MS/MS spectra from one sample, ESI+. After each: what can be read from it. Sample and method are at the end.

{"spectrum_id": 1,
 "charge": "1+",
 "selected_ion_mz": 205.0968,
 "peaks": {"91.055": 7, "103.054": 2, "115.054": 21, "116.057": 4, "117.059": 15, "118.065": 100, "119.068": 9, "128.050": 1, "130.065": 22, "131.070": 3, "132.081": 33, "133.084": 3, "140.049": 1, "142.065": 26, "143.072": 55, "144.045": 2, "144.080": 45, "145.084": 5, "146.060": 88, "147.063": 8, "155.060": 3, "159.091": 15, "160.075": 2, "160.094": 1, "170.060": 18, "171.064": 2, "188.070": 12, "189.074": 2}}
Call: [M+H]+ of Tryptophan (C11H12N2O2); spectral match. O=C(O)C(N)Cc1c[nH]c2ccccc12. Class: Organoheterocyclic compounds > Indoles and derivatives. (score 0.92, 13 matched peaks). Elutes at 1.0 min.
Annotated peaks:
  91.055 C7H7+
  115.054 C9H7+ loss of C2H6N2O2
  118.065 C8H8N+ from *c1c[nH]c2ccccc12
  130.065 C9H8N+ indolylmethyl (quinolinium)
  132.081 C9H10N+ from *Cc1c[nH]c2ccccc12
  142.065 C10H8N+ loss of CH5NO2
  143.072 C10H9N+•
  144.080 C10H10N+ loss of CH3NO2
  146.060 C9H8NO+ loss of C2H5NO
  159.091 C10H11N2+ tryptophan immonium
  170.060 C11H8NO+ loss of H2O + NH3
  188.070 C11H10NO2+ loss of NH3

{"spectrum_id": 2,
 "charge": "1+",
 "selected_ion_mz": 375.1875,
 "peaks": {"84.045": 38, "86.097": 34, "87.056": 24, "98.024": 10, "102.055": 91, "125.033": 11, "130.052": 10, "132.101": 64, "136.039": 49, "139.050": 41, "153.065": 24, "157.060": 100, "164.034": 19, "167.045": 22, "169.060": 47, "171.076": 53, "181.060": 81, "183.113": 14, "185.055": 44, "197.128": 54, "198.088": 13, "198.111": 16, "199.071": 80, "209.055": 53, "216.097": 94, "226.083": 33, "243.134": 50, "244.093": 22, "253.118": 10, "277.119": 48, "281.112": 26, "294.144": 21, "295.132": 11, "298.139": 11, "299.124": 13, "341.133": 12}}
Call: Likely formula C15H26N4O7 ([M+H]+, ion C15H27N4O7+). (p = 0.98). Elutes at 0.9 min.
Annotated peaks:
  86.097 C5H12N+
  87.056 C3H7N2O+
  98.024 C4H4NO2+
  102.055 C4H8NO2+
  130.052 C8H6N2+•
  132.101 C6H14NO2+
  136.039 C7H6NO2+
  139.050 C6H7N2O2+
  153.065 C7H9N2O2+
  157.060 C6H9N2O3+
  164.034 C8H6NO3+
  167.045 C7H7N2O3+
  169.060 C7H9N2O3+
  171.076 C7H11N2O3+
  181.060 C8H9N2O3+
  183.113 C9H15N2O2+
  185.055 C7H9N2O4+
  197.128 C10H17N2O2+
  198.088 C10H14O4+•
  198.111 C8H14N4O2+•
  199.071 C8H11N2O4+
  216.097 C8H14N3O4+
  226.083 C9H12N3O4+
  243.134 C11H19N2O4+
  244.093 C9H14N3O5+
  253.118 C12H17N2O4+
  277.119 C14H17N2O4+ loss of CH10N2O3
  281.112 C13H17N2O5+ loss of C2H10N2O2
  294.144 C14H20N3O4+ loss of CH7NO3
  298.139 C13H20N3O5+ loss of C2H7NO2
  299.124 C13H19N2O6+ loss of C2H8N2O
Ranked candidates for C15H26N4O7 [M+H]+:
  Asn-Glu-Leu, CC(C)CC(NC(=O)C(CCC(=O)O)NC(=O)C(N)CC(N)=O)C(=O)O 13%
  Asn-Glu-Ile, CCC(C)C(NC(=O)C(CCC(=O)O)NC(=O)C(N)CC(N)=O)C(=O)O 9%
  something else 78%

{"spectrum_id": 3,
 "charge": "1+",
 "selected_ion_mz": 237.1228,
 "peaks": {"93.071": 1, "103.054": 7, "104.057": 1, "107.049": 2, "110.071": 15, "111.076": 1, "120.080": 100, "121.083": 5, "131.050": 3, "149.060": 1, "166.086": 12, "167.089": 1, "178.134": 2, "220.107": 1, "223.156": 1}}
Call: Likely formula C12H16N2O3 ([M+H]+, ion C12H17N2O3+). Likely class: Carboxylic acids and derivatives. (p = 0.97). Elutes at 1.0 min.
Annotated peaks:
  103.054 C8H7+
  166.086 C9H12NO2+ loss of C3H5NO
Ranked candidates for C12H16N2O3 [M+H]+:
  2-(ethylcarbamoylamino)-3-phenylpropanoic acid, CCNC(=O)NC(Cc1ccccc1)C(=O)O 14%
  Ala-phe, CC(N)C(=O)NC(Cc1ccccc1)C(=O)O 11%
  beta-Ala-Phe, NCCC(=O)NC(Cc1ccccc1)C(=O)O 5%
  something else 70%

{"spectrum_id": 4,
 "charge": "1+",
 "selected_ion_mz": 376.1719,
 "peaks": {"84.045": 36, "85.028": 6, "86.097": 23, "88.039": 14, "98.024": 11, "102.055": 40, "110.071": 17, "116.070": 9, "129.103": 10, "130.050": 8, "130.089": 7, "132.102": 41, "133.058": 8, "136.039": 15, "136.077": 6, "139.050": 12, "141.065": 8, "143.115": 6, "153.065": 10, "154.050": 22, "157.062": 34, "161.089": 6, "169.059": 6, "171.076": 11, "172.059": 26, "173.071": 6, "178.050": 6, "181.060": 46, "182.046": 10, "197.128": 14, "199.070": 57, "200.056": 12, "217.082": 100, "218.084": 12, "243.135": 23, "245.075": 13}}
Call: Likely formula C15H25N3O8 ([M+H]+, ion C15H26N3O8+). Likely class: Polypeptides. (p = 0.96). Elutes at 1.1 min.
Annotated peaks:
  85.028 C4H5O2+
  86.097 C5H12N+
  88.039 C3H6NO2+
  98.024 C4H4NO2+
  102.055 C4H8NO2+
  110.071 C5H8N3+
  116.070 C5H10NO2+
  130.050 C5H8NO3+
  132.102 C6H14NO2+
  136.039 C7H6NO2+
  139.050 C6H7N2O2+
  141.065 C6H9N2O2+
  153.065 C7H9N2O2+
  154.050 C7H8NO3+
  171.076 C7H11N2O3+
  172.059 C7H10NO4+
  173.071 C10H9N2O+
  178.050 C9H8NO3+
  181.060 C8H9N2O3+
  182.046 C11H6N2O+•
  197.128 C10H17N2O2+
  199.070 C8H11N2O4+
  217.082 C8H13N2O5+
Ranked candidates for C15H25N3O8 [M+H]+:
  Asp-Glu-Leu, CC(C)CC(NC(=O)C(CCC(=O)O)NC(=O)C(N)CC(=O)O)C(=O)O 10%
  Asp-Glu-Ile, CCC(C)C(NC(=O)C(CCC(=O)O)NC(=O)C(N)CC(=O)O)C(=O)O 7%
  Glu-Asp-Ile, CCC(C)C(NC(=O)C(CC(=O)O)NC(=O)C(N)CCC(=O)O)C(=O)O 4%
  something else 79%

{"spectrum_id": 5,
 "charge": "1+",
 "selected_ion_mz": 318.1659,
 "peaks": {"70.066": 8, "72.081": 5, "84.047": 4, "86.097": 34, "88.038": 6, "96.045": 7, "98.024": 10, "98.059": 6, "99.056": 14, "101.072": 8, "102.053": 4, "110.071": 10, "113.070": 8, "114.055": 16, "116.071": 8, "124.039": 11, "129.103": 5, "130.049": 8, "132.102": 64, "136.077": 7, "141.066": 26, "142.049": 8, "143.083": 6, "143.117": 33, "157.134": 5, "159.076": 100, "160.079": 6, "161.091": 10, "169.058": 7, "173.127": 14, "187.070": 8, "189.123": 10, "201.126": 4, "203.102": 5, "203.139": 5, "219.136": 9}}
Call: Likely formula C13H23N3O6 ([M+H]+, ion C13H24N3O6+). (p = 0.95). Elutes at 1.0 min.
Annotated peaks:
  72.081 C4H10N+
  88.038 C3H6NO2+
  96.045 C5H6NO+
  98.024 C4H4NO2+
  98.059 C5H8NO+
  110.071 C5H8N3+
  113.070 C5H9N2O+
  114.055 C5H8NO2+
  116.071 C5H10NO2+
  124.039 C6H6NO2+
  130.049 C5H8NO3+
  132.102 C6H14NO2+
  141.066 C6H9N2O2+
  142.049 C6H8NO3+
  143.117 C7H15N2O+
  157.134 C8H17N2O+
  159.076 C6H11N2O3+
  161.091 C6H13N2O3+
  187.070 C7H11N2O4+
  189.123 C8H17N2O3+
  203.102 C8H15N2O4+
  203.139 C9H19N2O3+

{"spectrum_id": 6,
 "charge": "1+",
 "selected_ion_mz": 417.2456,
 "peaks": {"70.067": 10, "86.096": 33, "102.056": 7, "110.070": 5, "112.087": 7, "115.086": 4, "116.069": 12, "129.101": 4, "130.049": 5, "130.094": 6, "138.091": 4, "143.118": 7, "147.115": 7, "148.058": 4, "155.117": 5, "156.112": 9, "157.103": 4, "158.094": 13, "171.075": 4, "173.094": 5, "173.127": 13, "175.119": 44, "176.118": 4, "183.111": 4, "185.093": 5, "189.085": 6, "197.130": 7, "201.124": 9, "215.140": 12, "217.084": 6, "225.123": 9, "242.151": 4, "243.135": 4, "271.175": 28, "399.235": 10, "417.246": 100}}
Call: Likely formula C17H32N6O6 ([M+H]+, ion C17H33N6O6+). Likely class: Polypeptides. (p = 0.91). Elutes at 0.9 min.
Annotated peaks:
  86.096 C5H12N+
  112.087 C5H10N3+
  115.086 C5H11N2O+
  129.101 C6H13N2O+
  130.049 C5H8NO3+
  138.091 C8H12NO+
  143.118 C7H15N2O+
  155.117 C8H15N2O+
  156.112 C7H14N3O+
  171.075 C7H11N2O3+
  173.094 C10H11N3+•
  175.119 C6H15N4O2+
  176.118 C10H14N3+
  201.124 C9H17N2O3+
  217.084 C9H9N6O+
  225.123 C11H17N2O3+
  271.175 C12H23N4O3+
  399.235 C17H31N6O5+ loss of H2O
  417.246 C17H33N6O6+ (precursor)

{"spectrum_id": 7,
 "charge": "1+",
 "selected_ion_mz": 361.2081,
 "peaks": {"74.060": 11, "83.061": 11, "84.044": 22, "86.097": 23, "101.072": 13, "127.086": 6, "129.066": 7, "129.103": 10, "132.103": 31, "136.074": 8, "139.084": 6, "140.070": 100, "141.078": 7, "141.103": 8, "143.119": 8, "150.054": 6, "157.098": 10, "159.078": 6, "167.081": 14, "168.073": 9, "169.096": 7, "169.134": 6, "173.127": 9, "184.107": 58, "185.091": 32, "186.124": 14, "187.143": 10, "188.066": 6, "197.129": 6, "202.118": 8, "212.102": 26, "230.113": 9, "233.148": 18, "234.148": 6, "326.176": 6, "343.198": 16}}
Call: Likely formula C15H28N4O6 ([M+H]+, ion C15H29N4O6+). (p = 0.97). Elutes at 1.0 min.
Annotated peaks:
  74.060 C3H8NO+
  83.061 C4H7N2+
  84.044 C4H6NO+
  127.086 C6H11N2O+
  129.066 C5H9N2O2+
  132.103 C6H14NO2+
  140.070 C7H10NO2+
  157.098 C7H13N2O2+
  167.081 C8H11N2O2+
  169.096 C8H13N2O2+
  173.127 C8H17N2O2+
  184.107 C8H14N3O2+
  185.091 C8H13N2O3+
  186.124 C8H16N3O2+
  187.143 C9H19N2O2+
  188.066 C6H10N3O4+
  197.129 C10H17N2O2+
  202.118 C8H16N3O3+
  212.102 C9H14N3O3+
  230.113 C9H16N3O4+
  233.148 C10H21N2O4+
  234.148 C14H20NO2+
  343.198 C15H27N4O5+ loss of H2O
Ranked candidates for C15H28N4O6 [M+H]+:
  Gln-Thr-Ile, CCC(C)C(NC(=O)C(NC(=O)C(N)CCC(N)=O)C(C)O)C(=O)O 5%
  Gln-Thr-Leu, CC(C)CC(NC(=O)C(NC(=O)C(N)CCC(N)=O)C(C)O)C(=O)O 5%
  something else 90%

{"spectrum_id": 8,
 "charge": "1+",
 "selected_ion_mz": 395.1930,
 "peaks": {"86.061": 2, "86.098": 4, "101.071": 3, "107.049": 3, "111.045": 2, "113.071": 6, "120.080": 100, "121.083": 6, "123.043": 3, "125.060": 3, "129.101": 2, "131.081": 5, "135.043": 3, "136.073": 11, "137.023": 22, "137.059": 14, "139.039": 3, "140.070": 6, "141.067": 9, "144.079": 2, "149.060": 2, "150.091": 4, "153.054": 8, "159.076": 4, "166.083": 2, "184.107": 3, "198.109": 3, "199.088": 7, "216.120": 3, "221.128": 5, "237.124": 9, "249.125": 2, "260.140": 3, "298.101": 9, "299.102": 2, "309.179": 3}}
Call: Likely formula C18H26N4O6 ([M+H]+, ion C18H27N4O6+). Likely class: Polypeptides. (p = 0.93). Elutes at 1.4 min.
Annotated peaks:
  113.071 C5H9N2O+
  131.081 C5H11N2O2+
  137.023 C7H5O3+
  137.059 C8H9O2+
  140.070 C7H10NO2+
  153.054 C8H9O3+
  221.128 C12H17N2O2+
Ranked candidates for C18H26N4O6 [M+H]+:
  CC(NC(=O)C(Cc1ccccc1)NC(=O)C(NC(=O)CN)C(C)O)C(=O)O (in silico) 20%
  something else 80%

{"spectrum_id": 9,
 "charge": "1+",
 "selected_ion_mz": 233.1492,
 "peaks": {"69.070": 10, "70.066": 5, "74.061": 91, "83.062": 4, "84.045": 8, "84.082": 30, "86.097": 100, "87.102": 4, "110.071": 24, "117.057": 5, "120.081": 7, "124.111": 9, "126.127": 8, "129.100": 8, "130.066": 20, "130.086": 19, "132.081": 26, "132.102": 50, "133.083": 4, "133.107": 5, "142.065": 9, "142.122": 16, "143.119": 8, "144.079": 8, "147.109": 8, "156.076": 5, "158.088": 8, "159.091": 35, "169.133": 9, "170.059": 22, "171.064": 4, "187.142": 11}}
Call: Likely formula C10H20N2O4 ([M+H]+, ion C10H21N2O4+). Likely class: Carboxylic acids and derivatives. (p = 0.96). Elutes at 0.6 min.
Annotated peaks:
  69.070 C5H9+
  84.045 C4H6NO+
  86.097 C5H12N+
  124.111 C8H14N+
  126.127 C8H16N+
  130.066 C9H8N+
  130.086 C6H12NO2+
  132.081 C9H10N+
  132.102 C6H14NO2+
  142.122 C8H16NO+ loss of C2H5NO3
  169.133 C9H17N2O+ loss of CH2O2 + H2O
Ranked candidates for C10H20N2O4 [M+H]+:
  Thr-Ile, CCC(C)C(NC(=O)C(N)C(C)O)C(=O)O 18%
  Threonylleucine, CC(C)CC(NC(=O)C(N)C(C)O)C(=O)O 6%
  something else 76%

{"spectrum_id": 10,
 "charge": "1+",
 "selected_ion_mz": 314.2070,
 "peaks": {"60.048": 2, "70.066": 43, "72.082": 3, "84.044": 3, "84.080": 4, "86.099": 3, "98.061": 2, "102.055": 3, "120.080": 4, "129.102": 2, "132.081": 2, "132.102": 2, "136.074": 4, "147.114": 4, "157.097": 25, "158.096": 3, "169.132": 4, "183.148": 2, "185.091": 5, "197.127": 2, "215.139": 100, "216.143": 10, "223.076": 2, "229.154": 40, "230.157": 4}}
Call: Likely formula C15H27N3O4 ([M+H]+, ion C15H28N3O4+). (p = 0.98). Elutes at 1.4 min.
Annotated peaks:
  70.066 C4H8N+
  157.097 C7H13N2O2+
  185.091 C8H13N2O3+
  215.139 C10H19N2O3+ loss of C5H9NO
  229.154 C11H21N2O3+ loss of C4H7NO
Ranked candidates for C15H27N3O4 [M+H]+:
  Val-Pro-Val, CC(C)C(N)C(=O)N1CCCC1C(=O)NC(C(=O)O)C(C)C 22%
  Pro-Val-Val, CC(C)C(NC(=O)C(NC(=O)C1CCCN1)C(C)C)C(=O)O 6%
  something else 72%

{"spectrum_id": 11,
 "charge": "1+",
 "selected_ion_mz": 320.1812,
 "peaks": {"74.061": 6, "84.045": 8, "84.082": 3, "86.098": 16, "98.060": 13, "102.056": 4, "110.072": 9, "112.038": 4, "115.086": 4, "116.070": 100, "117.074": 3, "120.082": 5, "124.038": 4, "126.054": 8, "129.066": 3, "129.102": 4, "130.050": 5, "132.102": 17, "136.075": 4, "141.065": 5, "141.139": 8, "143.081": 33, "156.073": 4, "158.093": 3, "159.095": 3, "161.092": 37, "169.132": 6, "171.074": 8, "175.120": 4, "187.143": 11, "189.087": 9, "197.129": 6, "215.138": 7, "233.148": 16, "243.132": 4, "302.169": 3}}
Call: Likely formula C13H25N3O6 ([M+H]+, ion C13H26N3O6+). Likely class: Carboxylic acids and derivatives. (p = 0.98). Elutes at 0.8 min.
Annotated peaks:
  84.045 C4H6NO+
  98.060 C5H8NO+
  110.072 C5H8N3+
  116.070 C5H10NO2+
  129.102 C6H13N2O+
  130.050 C5H8NO3+
  132.102 C6H14NO2+
  141.065 C6H9N2O2+
  141.139 C8H17N2+
  143.081 C6H11N2O2+
  161.092 C6H13N2O3+
  187.143 C9H19N2O2+
  189.087 C7H13N2O4+
  197.129 C10H17N2O2+
  215.138 C10H19N2O3+
  233.148 C10H21N2O4+ loss of C3H5NO2
Ranked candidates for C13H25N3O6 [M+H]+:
  Ser-Thr-Ile, CCC(C)C(NC(=O)C(NC(=O)C(N)CO)C(C)O)C(=O)O 11%
  Ser-Thr-Leu, CC(C)CC(NC(=O)C(NC(=O)C(N)CO)C(C)O)C(=O)O 10%
  something else 79%

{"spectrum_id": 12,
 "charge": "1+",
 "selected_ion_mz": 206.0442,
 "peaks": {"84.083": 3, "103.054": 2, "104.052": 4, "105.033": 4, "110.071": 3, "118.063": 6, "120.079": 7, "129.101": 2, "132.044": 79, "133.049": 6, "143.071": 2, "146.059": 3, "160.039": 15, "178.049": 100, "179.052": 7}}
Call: [M+H]+, C10H7NO4, [nH]1c(C(=O)O)cc(=O)c2cccc(O)c12, xanthurenic acid [level 2]. Belongs to Organoheterocyclic compounds / Quinolines and derivatives. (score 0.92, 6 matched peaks). Elutes at 1.1 min.
Annotated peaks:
  132.044 C8H6NO+ loss of C2H2O3
  160.039 C9H6NO2+ loss of CH2O2
  178.049 C9H8NO3+ loss of CO

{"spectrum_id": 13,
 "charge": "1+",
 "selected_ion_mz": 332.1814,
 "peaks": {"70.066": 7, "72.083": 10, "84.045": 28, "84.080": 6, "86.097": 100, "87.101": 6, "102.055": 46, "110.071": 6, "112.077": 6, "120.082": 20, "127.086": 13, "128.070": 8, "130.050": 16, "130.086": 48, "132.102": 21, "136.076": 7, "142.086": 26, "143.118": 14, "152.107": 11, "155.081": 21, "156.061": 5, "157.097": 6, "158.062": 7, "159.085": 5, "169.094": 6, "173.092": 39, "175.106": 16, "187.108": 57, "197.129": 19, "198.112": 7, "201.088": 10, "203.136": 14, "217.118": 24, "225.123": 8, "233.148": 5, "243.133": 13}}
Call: Likely formula C14H25N3O6 ([M+H]+, ion C14H26N3O6+). (p = 0.97). Elutes at 1.1 min.
Annotated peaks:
  70.066 C4H8N+
  84.080 C5H10N+
  86.097 C5H12N+
  102.055 C4H8NO2+
  110.071 C5H8N3+
  127.086 C6H11N2O+
  128.070 C6H10NO2+
  130.050 C5H8NO3+
  130.086 C6H12NO2+
  132.102 C6H14NO2+
  136.076 C8H10NO+
  142.086 C7H12NO2+
  143.118 C7H15N2O+
  152.107 C9H14NO+
  155.081 C7H11N2O2+
  157.097 C7H13N2O2+
  173.092 C7H13N2O3+
  187.108 C8H15N2O3+
  198.112 C10H16NO3+
  217.118 C9H17N2O4+
  225.123 C11H17N2O3+
  243.133 C11H19N2O4+ loss of C3H7NO2
Ranked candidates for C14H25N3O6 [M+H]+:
  Glu-Ala-Ile, CCC(C)C(NC(=O)C(C)NC(=O)C(N)CCC(=O)O)C(=O)O 8%
  Glu-Ala-Leu, CC(C)CC(NC(=O)C(C)NC(=O)C(N)CCC(=O)O)C(=O)O 3%
  something else 89%

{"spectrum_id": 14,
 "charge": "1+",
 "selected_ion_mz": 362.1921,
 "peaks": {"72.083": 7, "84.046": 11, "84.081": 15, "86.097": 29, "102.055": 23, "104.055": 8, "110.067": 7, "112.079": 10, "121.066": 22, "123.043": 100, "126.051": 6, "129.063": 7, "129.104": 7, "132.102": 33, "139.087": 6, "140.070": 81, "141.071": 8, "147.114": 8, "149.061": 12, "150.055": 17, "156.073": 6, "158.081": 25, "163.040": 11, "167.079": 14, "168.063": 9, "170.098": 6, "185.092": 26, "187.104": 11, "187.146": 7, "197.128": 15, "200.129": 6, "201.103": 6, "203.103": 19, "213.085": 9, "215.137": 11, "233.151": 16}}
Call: Likely formula C15H27N3O7 ([M+H]+, ion C15H28N3O7+). (p = 0.92). Elutes at 1.2 min.
Annotated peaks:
  84.081 C5H10N+
  102.055 C4H8NO2+
  123.043 C7H7O2+
  132.102 C6H14NO2+
  140.070 C7H10NO2+
  150.055 C8H8NO2+
  158.081 C7H12NO3+
  185.092 C8H13N2O3+
  197.128 C10H17N2O2+
  201.103 C12H13N2O+
  203.103 C8H15N2O4+
  233.151 C13H19N3O+•

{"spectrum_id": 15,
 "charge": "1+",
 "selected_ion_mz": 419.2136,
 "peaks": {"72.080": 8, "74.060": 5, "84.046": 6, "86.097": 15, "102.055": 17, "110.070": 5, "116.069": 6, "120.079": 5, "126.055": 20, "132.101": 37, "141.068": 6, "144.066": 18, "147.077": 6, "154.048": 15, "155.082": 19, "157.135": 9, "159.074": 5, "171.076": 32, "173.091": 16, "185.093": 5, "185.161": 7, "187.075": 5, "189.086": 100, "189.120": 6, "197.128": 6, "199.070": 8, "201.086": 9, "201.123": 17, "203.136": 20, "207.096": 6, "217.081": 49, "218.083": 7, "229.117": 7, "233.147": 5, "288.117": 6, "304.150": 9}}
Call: Likely formula C17H30N4O8 ([M+H]+, ion C17H31N4O8+). (p = 0.96). Elutes at 1.3 min.
Annotated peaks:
  72.080 C4H10N+
  74.060 C3H8NO+
  86.097 C5H12N+
  102.055 C4H8NO2+
  110.070 C5H8N3+
  126.055 C6H8NO2+
  132.101 C6H14NO2+
  144.066 C6H10NO3+
  147.077 C5H11N2O3+
  154.048 C5H6N4O2+•
  155.082 C7H11N2O2+
  171.076 C7H11N2O3+
  173.091 C7H13N2O3+
  187.075 C12H11O2+
  189.086 C7H13N2O4+
  197.128 C10H17N2O2+
  201.086 C8H13N2O4+
  201.123 C9H17N2O3+
  217.081 C8H13N2O5+
  229.117 C10H17N2O4+
  304.150 C12H22N3O6+

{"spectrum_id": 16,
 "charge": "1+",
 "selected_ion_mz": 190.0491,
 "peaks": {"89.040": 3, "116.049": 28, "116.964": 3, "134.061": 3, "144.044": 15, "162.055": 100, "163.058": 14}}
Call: Kynurenic acid, C10H7NO3, [M+H]+, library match (level 2). SMILES O=C(O)c1cc(=O)c2ccccc2[nH]1. Belongs to Quinolines and derivatives. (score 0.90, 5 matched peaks). Elutes at 1.4 min.
Annotated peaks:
  116.049 C8H6N+ loss of C2H2O3
  144.044 C9H6NO+ loss of CH2O2
  162.055 C9H8NO2+ loss of CO

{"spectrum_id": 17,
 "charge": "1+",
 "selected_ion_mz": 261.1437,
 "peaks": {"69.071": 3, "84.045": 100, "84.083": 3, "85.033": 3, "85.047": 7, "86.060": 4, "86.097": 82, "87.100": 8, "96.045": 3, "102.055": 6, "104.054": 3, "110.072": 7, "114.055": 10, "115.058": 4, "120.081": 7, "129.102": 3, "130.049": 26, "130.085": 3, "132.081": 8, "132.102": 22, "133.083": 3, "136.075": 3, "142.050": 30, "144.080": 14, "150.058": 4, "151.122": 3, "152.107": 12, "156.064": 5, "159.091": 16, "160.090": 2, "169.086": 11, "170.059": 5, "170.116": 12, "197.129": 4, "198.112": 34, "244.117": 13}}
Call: Formula C11H20N2O5, ion [M+H]+. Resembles gamma-Glutamylleucine (CC(C)CC(NC(=O)CCC(N)C(=O)O)C(=O)O) but not peak for peak; possibly an isomer. Class: Organic acids and derivatives > Carboxylic acids and derivatives. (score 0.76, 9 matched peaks). Elutes at 1.1 min.
Annotated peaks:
  84.045 C4H6NO+
  86.097 C5H12N+
  114.055 C5H8NO2+
  130.049 C5H8NO3+
  132.102 C6H14NO2+
  142.050 C6H8NO3+
  152.107 C9H14NO+
  198.112 C10H16NO3+ loss of CH5NO2

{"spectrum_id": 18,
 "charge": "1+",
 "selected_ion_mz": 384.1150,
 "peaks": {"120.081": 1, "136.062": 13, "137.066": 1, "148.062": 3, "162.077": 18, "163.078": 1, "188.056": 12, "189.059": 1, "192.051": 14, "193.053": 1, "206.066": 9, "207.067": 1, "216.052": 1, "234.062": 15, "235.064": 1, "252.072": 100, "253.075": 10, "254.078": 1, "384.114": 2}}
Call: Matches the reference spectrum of S-N6-succinyladenosine. Formula C14H17N5O8, ion [M+H]+, structure n1cn(C2OC(CO)C(O)C2O)c2ncnc(NC(CC(=O)O)C(=O)O)c12. Compound class: Purine nucleosides. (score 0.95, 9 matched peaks). Elutes at 0.7 min.
Annotated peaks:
  136.062 C5H6N5+ protonated adenine
  148.062 C6H6N5+
  162.077 C7H8N5+
  188.056 C8H6N5O+
  192.051 C7H6N5O2+
  234.062 C9H8N5O3+
  252.072 C9H10N5O4+ from *n1cnc2c(NC(CC(=O)O)C(=O)O)ncnc21
  384.114 C14H18N5O8+ (precursor)

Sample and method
Sample origin: Mus musculus
Instrument: impact
Method: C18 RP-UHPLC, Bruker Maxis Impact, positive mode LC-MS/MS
Keywords: GNPS, Metabolomics, mus musculus
